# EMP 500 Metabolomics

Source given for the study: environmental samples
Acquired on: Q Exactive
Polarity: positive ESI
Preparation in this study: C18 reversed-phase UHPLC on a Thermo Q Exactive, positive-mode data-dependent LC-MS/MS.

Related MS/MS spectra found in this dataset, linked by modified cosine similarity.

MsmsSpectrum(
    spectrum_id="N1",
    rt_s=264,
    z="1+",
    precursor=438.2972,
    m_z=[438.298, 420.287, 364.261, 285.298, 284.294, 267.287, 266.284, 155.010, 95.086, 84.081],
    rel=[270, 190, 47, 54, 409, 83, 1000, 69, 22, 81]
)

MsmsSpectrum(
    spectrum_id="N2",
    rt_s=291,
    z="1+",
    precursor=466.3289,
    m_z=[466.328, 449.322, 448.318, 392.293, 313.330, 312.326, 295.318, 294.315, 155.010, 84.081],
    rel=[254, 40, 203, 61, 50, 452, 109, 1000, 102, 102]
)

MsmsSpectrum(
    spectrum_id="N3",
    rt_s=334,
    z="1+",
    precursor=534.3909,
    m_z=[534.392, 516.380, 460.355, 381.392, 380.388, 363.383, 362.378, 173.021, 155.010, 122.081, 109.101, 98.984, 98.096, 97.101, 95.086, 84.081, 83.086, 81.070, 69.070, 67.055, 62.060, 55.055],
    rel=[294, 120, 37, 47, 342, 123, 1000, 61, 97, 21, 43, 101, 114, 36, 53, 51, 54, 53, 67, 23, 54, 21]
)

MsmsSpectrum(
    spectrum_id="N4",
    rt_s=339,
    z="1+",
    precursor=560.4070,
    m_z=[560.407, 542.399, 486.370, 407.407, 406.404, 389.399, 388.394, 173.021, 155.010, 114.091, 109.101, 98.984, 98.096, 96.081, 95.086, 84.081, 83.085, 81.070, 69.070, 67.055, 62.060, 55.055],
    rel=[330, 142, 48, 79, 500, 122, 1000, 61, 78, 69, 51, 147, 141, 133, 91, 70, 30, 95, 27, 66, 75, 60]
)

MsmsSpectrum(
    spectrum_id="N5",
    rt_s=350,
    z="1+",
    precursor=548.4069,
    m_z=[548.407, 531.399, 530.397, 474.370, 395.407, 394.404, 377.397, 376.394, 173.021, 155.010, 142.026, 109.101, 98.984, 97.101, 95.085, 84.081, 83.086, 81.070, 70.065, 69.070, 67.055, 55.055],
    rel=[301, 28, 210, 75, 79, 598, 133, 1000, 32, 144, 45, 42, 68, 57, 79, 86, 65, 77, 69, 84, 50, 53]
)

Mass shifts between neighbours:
N1 to N2: +28.032, +C2H4
N2 to N5: +82.078, +C6H10
N2 to N3: +68.062, +C5H8
N2 to N4: +94.078, +C7H10

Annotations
N2: Fragment formulas: 312.326 C20H42NO+, 294.315 C20H40N+. Ion C23H49NO6P+, likely [M+H]+ of C23H48NO6P; structure open. Class: Glycerophospholipids.
N1: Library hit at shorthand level: LPE O-16:1 | C21H44NO6P | [M+H]+. Belongs to ether lysophosphatidylethanolamine.
N5: [M+H]+ of LPE O-24:2, C29H58NO6P.
N3: Formula only (level 4): C28H56NO6P, [M+H]+.
N4: Level 4: C30H58NO6P | [M+H]+.
